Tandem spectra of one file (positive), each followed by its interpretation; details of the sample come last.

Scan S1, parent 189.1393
103.9556   13; 106.9084   6; 107.0676   9; 108.9013   7; 117.0718   10
132.0808   8 C9H10N+ (loss of C3H7N); 134.0958   100 C9H12N+ (loss of C3H5N); 135.0984   45; 145.0893   8; 146.0969   9 C10H12N+ (loss of C2H5N)
148.1111   9 C10H14N+ (loss of C2H3N); 149.1197   43; 150.1241   7; 158.0807   10; 160.1056   11
161.1196   10; 172.1102   17 C12H14N+ (loss of NH3); 173.1037   8; 174.1052   8; 174.1260   14
175.1047   7; 175.1389   6; 189.1432   9
-> Composition C12H17N2+; not identified further. Retention time: 670 s.

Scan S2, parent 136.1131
91.0553   6 C7H7+ (loss of C2H7N); 93.0564   4; 94.0637   6 C6H8N+ (loss of C3H6); 94.0824   2; 102.9292   4
105.1132   3; 106.0640   11 C7H8N+ (loss of C2H6); 108.0760   3; 120.0795   38 C8H10N+ (loss of CH4); 121.0887   100
122.0897   3; 122.1271   4; 124.0768   5; 134.0952   16; 136.1116   26 C9H14N+ (precursor)
-> Composition C9H14N+; not identified further. Retention time: 523 s.

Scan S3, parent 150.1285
63.8842   2; 90.9756   3; 94.0670   3; 104.0103   2; 104.0488   3
106.0611   7; 106.9741   2; 107.0717   3; 113.1345   3; 115.9781   4
116.9317   3; 119.0736   4; 120.0797   26 C8H10N+ (loss of C2H6); 121.0835   5; 122.0894   3
131.0647   3; 133.0842   3; 134.0956   51 C9H12N+ (loss of CH4); 134.9527   2; 135.1034   100
136.1056   16; 148.1156   2; 150.1284   22 C10H16N+ (precursor)
-> Composition C10H16N+; not identified further. Retention time: 259 s.

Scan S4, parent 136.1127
91.0502   6; 93.0666   6; 104.0474   9; 106.0668   11 C7H8N+ (loss of C2H6); 107.0715   8
118.9293   8; 119.0574   9; 120.0807   86 C8H10N+ (loss of CH4); 120.1369   3; 121.0891   100
122.0934   25; 134.0979   22; 136.1132   53 C9H14N+ (precursor)
-> Composition C9H14N+; not identified further. Retention time: 490 s.

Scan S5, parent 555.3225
177.0264   4; 233.0895   31 C8H19NaO4P+; 234.0932   2; 251.1047   2; 289.1534   100
290.1557   17; 307.1629   9 C12H29NaO5P+
-> Composition C24H54NaO8P2+; not identified further. Likely class: Organic phosphoric acids and derivatives. Retention time: 369 s.

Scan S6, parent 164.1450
106.0642   5 C7H8N+ (loss of C4H10); 107.0766   9; 108.0741   8; 118.0621   6; 119.0718   8
120.0797   23 C8H10N+ (loss of C3H8); 121.0803   8; 121.0846   6; 122.0927   6; 123.0991   6
131.0648   5; 132.0760   3; 133.0728   6; 134.0961   42 C9H12N+ (loss of C2H6); 135.1033   100
135.1308   3; 136.1064   17; 138.9468   3; 147.0856   6; 148.1109   37 C10H14N+ (loss of CH4)
148.1349   7; 149.1192   13; 150.1181   5; 151.0974   6; 151.1195   5
162.1289   8; 164.1432   10 C11H18N+ (precursor)
-> Ion C11H18N+, likely [M+H]+ of C11H17N; structure open. Retention time: 544 s.

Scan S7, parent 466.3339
142.0238   2; 155.0115   9; 294.2549   3; 294.3148   100 C20H40N+ (loss of C3H9O6P); 295.3191   17
296.3221   4; 312.3257   23 C20H42NO+ (loss of C3H7O5P); 313.3309   12; 392.2961   6; 448.3202   6 C23H47NO5P+ (loss of H2O)
-> Ion C23H49NO6P+, likely [M+H]+ of C23H48NO6P; structure open. Retention time: 417 s.
Ranked candidates for C23H48NO6P [M+H]+: 9% CCCCCCCCC=CCCCCCCCCNCCOP(=O)(O)OCC(O)CO (in silico); 91% other

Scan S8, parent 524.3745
104.1059   31 C5H14NO+; 104.1283   5; 105.1073   5; 121.9956   5; 123.0376   6
131.9689   5; 155.0083   8; 159.1152   6 C12H15+; 163.0708   5; 173.0207   9 C3H10O6P+
180.0989   5; 184.0727   100 C5H15NO4P+; 185.0815   9 C9H13O4+; 186.0225   5; 186.0805   5
222.9942   5; 258.1110   13; 260.0534   7; 267.2616   10; 285.2682   5
340.9661   5; 341.3072   24 C21H41O3+ (loss of C5H14NO4P); 342.3104   16; 423.8098   6; 506.3604   7 C26H53NO6P+ (loss of H2O)
507.3532   6; 507.4055   5; 524.3818   17
-> Composition C26H55NO7P+; not identified further. Retention time: 409 s.

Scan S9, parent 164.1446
64.9785   6; 92.0513   5 C6H6N+ (loss of C5H12); 105.0521   5; 105.0664   2; 106.0641   7 C7H8N+ (loss of C4H10)
107.0442   4; 107.0689   6; 118.0665   6; 120.0809   12 C8H10N+ (loss of C3H8); 121.0880   7
124.0704   7; 132.0818   10; 133.0777   5; 134.0966   70 C9H12N+ (loss of C2H6); 134.8672   3
135.1042   100; 136.1082   21; 146.0969   12; 148.0875   5; 148.1108   27 C10H14N+ (loss of CH4)
149.1206   33; 149.1468   8; 149.9743   7; 150.1156   3; 151.0706   3
161.9718   4; 162.1238   4; 164.1440   10 C11H18N+ (precursor)
-> Ion C11H18N+, likely [M+H]+ of C11H17N; structure open. Retention time: 576 s.

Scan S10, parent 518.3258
104.1070   31 C5H14NO+; 105.1085   7; 113.1327   7 C8H17+; 146.9808   19 C2H5NaO4P+; 157.0059   4
174.9521   4; 184.0774   6 C12H10NO+; 207.0085   4; 230.9088   3; 237.1039   3
246.0522   3; 313.2717   20 C19H37O3+; 314.2736   4; 315.2643   3; 317.1257   3
323.1827   3; 345.1348   3; 400.8621   3; 441.2419   3; 450.2008   3
456.2283   4; 459.2482   100 C21H41NaO7P+ (loss of C3H9N); 459.3116   4; 460.2537   26; 461.2498   7
462.7938   3; 464.7395   3; 518.3199   10 C24H50NNaO7P+ (precursor)
-> Lipid LPC 16:0 (C24H50NO7P, [M+Na]+); chains and positions are not fixed. Retention time: 373 s.

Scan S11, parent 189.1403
93.0722   10; 106.9026   4; 117.0657   4; 118.9683   10; 120.0866   11
132.0880   8; 134.0959   100 C9H12N+ (loss of C3H5N); 135.1024   28; 143.0854   7 C11H11+ (loss of CH6N2); 144.0822   6 C10H10N+ (loss of C2H7N)
148.1138   15 C10H14N+ (loss of C2H3N); 149.1197   48; 150.1274   17 C10H16N+ (loss of C2HN); 156.0800   8; 158.0979   9 C11H12N+ (loss of CH5N)
160.1146   14; 172.1055   5; 173.1121   10; 175.1184   3; 176.1074   11
187.1320   6; 189.1418   7
-> Composition C12H17N2+; not identified further. Retention time: 572 s.

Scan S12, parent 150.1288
91.0534   6 C7H7+ (loss of C3H9N); 94.0767   4; 100.9480   4; 106.0650   6 C7H8N+ (loss of C3H8); 107.0671   6
107.0832   6; 117.0651   5; 119.0717   4; 120.0796   14 C8H10N+ (loss of C2H6); 121.0849   5
122.0172   6; 134.0955   76 C9H12N+ (loss of CH4); 135.1033   100; 135.1273   4; 135.8836   2
135.9068   3; 136.0530   5; 136.1077   17; 143.8905   4; 148.1154   5
150.1276   23 C10H16N+ (precursor)
-> Composition C10H16N+; not identified further. Likely class: Pyridines and derivatives. Retention time: 193 s.

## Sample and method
Sample origin: Acropora yongei
MS platform: maXis
Extract: 70% methanol
Method: C18 UPLC, positive ESI, maXis Q-TOF
Material: coral tissue extract
Data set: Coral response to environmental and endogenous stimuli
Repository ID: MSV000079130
